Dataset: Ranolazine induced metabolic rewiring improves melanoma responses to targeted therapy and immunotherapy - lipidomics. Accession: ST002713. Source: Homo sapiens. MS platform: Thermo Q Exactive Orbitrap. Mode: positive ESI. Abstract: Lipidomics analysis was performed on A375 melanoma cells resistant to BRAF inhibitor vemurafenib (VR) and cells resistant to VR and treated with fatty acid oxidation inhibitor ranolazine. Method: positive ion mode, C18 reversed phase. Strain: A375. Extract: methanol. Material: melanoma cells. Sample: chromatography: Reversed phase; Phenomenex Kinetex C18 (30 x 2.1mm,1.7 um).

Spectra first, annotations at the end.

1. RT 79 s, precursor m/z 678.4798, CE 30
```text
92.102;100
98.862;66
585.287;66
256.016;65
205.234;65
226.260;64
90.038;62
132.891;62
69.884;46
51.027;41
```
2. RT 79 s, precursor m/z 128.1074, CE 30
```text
128.107;100 = C7H14NO+ precursor
110.097;47 = C7H12N+ loss of H2O
97.065;40 = C6H9O+ loss of CH5N
95.074;5
69.071;3 = C5H9+ loss of C2H5NO
79.055;2 = C6H7+ loss of CH7NO
86.097;2 = C5H12N+ loss of C2H2O
68.050;2
108.081;2
92.102;2
58.030;1
82.066;1
70.066;1
93.070;1
```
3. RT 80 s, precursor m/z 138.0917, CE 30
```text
138.091;100 = C8H12NO+ precursor
110.097;1 = C7H12N+ loss of CO
96.081;1 = C6H10N+ loss of C2H2O
124.956;1
93.071;1 = C7H9+ loss of CH3NO
```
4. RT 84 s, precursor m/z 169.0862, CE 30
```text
109.065;100 = C7H9O+ loss of C2H4O2
123.080;46 = C8H11O+ loss of CH2O2
81.071;45 = C6H9+ loss of C3H4O3
169.085;15 = C9H13O3+ precursor
123.117;14
110.061;14
111.045;12 = C6H7O2+ loss of C3H6O
86.097;12
151.075;10 = C9H11O2+ loss of H2O
79.055;9 = C6H7+ loss of C3H6O3
95.086;8 = C7H11+ loss of C2H2O3
76.995;8
74.964;7
```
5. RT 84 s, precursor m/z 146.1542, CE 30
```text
146.154;100 = C8H20NO+ precursor
86.097;48 = C5H12N+ loss of C3H8O
104.108;47 = C5H14NO+ loss of C3H6
100.113;33 = C6H14N+ loss of C2H6O
58.066;22 = C3H8N+ loss of C5H12O
128.144;8 = C8H18N+ loss of H2O
62.061;4 = C2H8NO+ loss of C6H12
128.107;3
90.092;2 = C4H12NO+ loss of C4H8
72.082;2
129.151;2
114.128;1
92.101;1
86.903;1
```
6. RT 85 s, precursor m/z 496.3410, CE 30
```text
184.074;100 = C5H15NO4P+
86.097;7 = C5H12N+
125.000;4
92.106;3
164.143;3
305.046;3
456.194;3
247.044;3
163.108;3
```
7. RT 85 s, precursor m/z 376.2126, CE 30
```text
91.055;100 = C7H7+
191.107;84
135.081;52 = C9H11O+
209.118;43 = C12H17O3+ loss of C9H13NO2
69.034;41 = C4H5O+
191.979;38
100.004;34
```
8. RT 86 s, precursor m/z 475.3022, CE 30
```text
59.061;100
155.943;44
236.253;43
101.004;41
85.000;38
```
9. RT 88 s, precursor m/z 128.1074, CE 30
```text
128.107;100 = C7H14NO+ precursor
110.097;45 = C7H12N+ loss of H2O
97.065;39 = C6H9O+ loss of CH5N
95.074;5
86.097;3 = C5H12N+ loss of C2H2O
69.071;3 = C5H9+ loss of C2H5NO
68.050;2 = C4H6N+ loss of C3H8O
70.066;2
92.102;2
79.055;2
71.074;2
82.066;1
93.070;1
99.081;1
```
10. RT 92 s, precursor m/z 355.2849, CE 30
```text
71.086;100 = C5H11+
95.086;96 = C7H11+
81.071;92 = C6H9+
97.102;70 = C7H13+
355.284;65 = C21H39O4+ precursor
57.071;59 = C4H9+
109.102;55 = C8H13+
92.102;53
155.143;53 = C10H19O+
69.071;46 = C5H9+
245.225;45
67.055;43 = C5H7+
103.076;43 = C5H11O2+
123.117;42 = C9H15+
```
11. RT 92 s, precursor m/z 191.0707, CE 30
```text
149.023;100 = C8H5O3+ loss of C3H6
135.081;4
92.100;2
121.029;2
135.117;2
```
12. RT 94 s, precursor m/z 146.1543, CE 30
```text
146.154;100 = C8H20NO+ precursor
104.108;52 = C5H14NO+ loss of C3H6
86.097;47 = C5H12N+ loss of C3H8O
100.113;31 = C6H14N+ loss of C2H6O
58.066;22 = C3H8N+ loss of C5H12O
128.144;6 = C8H18N+ loss of H2O
62.061;3 = C2H8NO+ loss of C6H12
129.151;2
92.105;2
90.092;2
114.128;2
128.107;1
64.062;1
72.081;1
```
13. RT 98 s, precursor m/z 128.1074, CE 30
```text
128.107;100 = C7H14NO+ precursor
110.097;51 = C7H12N+ loss of H2O
97.065;39 = C6H9O+ loss of CH5N
95.073;5
92.103;4
69.071;3 = C5H9+ loss of C2H5NO
79.055;3 = C6H7+ loss of CH7NO
82.066;3 = C5H8N+ loss of C2H6O
108.081;2
70.066;2 = C4H8N+ loss of C3H6O
93.070;2
86.097;2
71.074;1
68.050;1
```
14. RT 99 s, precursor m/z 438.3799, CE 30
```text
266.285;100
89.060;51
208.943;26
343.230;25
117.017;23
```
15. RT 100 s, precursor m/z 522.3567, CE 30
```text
184.074;100 = C5H15NO4P+
104.107;29 = C5H14NO+
86.097;18 = C5H12N+
92.103;16
132.924;10
75.920;9
```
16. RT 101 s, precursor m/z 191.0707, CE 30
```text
149.023;100 = C8H5O3+ loss of C3H6
135.081;4 = C9H11O+ loss of C2O2
92.104;4
150.027;3
121.102;2
```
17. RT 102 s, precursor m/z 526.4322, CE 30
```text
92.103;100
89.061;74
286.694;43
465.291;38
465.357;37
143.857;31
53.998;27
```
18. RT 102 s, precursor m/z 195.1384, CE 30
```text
89.060;100
154.120;59
137.096;58 = C9H13O+ loss of C3H6O
121.101;37 = C9H13+ loss of C3H6O2
195.138;36 = C12H19O2+ precursor
135.116;22
149.133;22 = C11H17+ loss of CH2O2
111.081;21 = C7H11O+ loss of C5H8O
135.080;20 = C9H11O+ loss of C3H8O
78.872;20
52.953;20
```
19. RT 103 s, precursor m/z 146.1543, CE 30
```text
146.154;100 = C8H20NO+ precursor
86.097;53 = C5H12N+ loss of C3H8O
104.108;45 = C5H14NO+ loss of C3H6
100.113;30 = C6H14N+ loss of C2H6O
58.066;20 = C3H8N+ loss of C5H12O
128.144;6 = C8H18N+ loss of H2O
62.061;3 = C2H8NO+ loss of C6H12
114.128;3 = C7H16N+ loss of CH4O
129.151;3
128.107;2
92.105;2
90.092;2
92.100;1
110.945;1
```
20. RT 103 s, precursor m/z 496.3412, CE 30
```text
184.073;100 = C5H15NO4P+
92.102;46
104.108;43 = C5H14NO+
407.748;21
227.925;19
94.097;18
```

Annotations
1 (678.4798): No annotation.
2 (128.1074): Likely formula C7H13NO ([M+H]+, ion C7H14NO+).
Structure candidates for C7H13NO [M+H]+, most likely first: 5-methyliminohexan-2-one, CN=C(C)CCC(C)=O, p=0.21; other, p=0.79
3 (138.0917): Composition C8H12NO+; not identified further.
Structure candidates for C8H11NO [M+H]+, most likely first: 3,3-dimethyl-4,5-dimethylidenepyrrolidin-2-one, C=C1NC(=O)C(C)(C)C1=C, p=0.06; 1,3,3a,4,5,6-hexahydroindol-2-one, O=C1CC2CCCC=C2N1, p=0.04; 2,3,4,4a,5,7-hexahydrocyclopenta[b]pyridin-6-one, O=C1CC2=NCCCC2C1, p=0.03; other, p=0.87
4 (169.0862): Formula only (level 4): ion C9H13O3+; adduct uncertain.
5 (146.1542): Likely formula C8H19NO ([M+H]+, ion C8H20NO+).
Structure candidates for C8H19NO [M+H]+, most likely first: N-ethyl-N-propylpropan-1-amine oxide, CCC[N+]([O-])(CC)CCC, p=0.31; CCCC[N+](C)([O-])CCC (in silico), p=0.06; other, p=0.63
6 (496.3410): Composition C24H51NO7P+; not identified further. Class: Glycerophospholipids.
7 (376.2126): Composition C21H30NO5+; not identified further.
8 (475.3022): Unassigned.
9 (128.1074): Likely formula C7H13NO ([M+H]+, ion C7H14NO+).
Structure candidates for C7H13NO [M+H]+, most likely first: 5-methyliminohexan-2-one, CN=C(C)CCC(C)=O, p=0.21; other, p=0.79
10 (355.2849): Composition C21H39O4+; not identified further. Possibly formed in the source.
11 (191.0707): Composition C11H11O3+; not identified further.
Structure candidates for C11H12O4 [M+H-H2O]+, most likely first: 2-propoxycarbonylbenzoic acid, CCCOC(=O)c1ccccc1C(=O)O, p=0.40; other, p=0.60
12 (146.1543): Likely formula C8H19NO ([M+H]+, ion C8H20NO+).
Structure candidates for C8H19NO [M+H]+, most likely first: N-ethyl-N-propylpropan-1-amine oxide, CCC[N+]([O-])(CC)CCC, p=0.31; CCCC[N+](C)([O-])CCC (in silico), p=0.06; other, p=0.63
13 (128.1074): Likely formula C7H13NO ([M+H]+, ion C7H14NO+).
Structure candidates for C7H13NO [M+H]+, most likely first: 5-methyliminohexan-2-one, CN=C(C)CCC(C)=O, p=0.21; other, p=0.79
14 (438.3799): Unassigned.
15 (522.3567): Fragments are those of a lysophosphatidylcholine. Mass fits LPC 18:1, C26H52NO7P, as [M+H]+.
16 (191.0707): Composition C11H11O3+; not identified further.
Structure candidates for C11H12O4 [M+H-H2O]+, most likely first: 2-propoxycarbonylbenzoic acid, CCCOC(=O)c1ccccc1C(=O)O, p=0.19; other, p=0.81
17 (526.4322): No confident match or formula.
18 (195.1384): Likely formula C12H18O2 ([M+H]+, ion C12H19O2+).
Structure candidates for C12H18O2 [M+H]+, most likely first: C=C(C)C1CC=C(C)C(OC(C)=O)C1, p=0.10; other, p=0.90
19 (146.1543): Likely formula C8H19NO ([M+H]+, ion C8H20NO+).
Structure candidates for C8H19NO [M+H]+, most likely first: N-ethyl-N-propylpropan-1-amine oxide, CCC[N+]([O-])(CC)CCC, p=0.31; CCCC[N+](C)([O-])CCC (in silico), p=0.06; other, p=0.63
20 (496.3412): Level 3: LPC 16:0 | C24H50NO7P | [M+H]+.
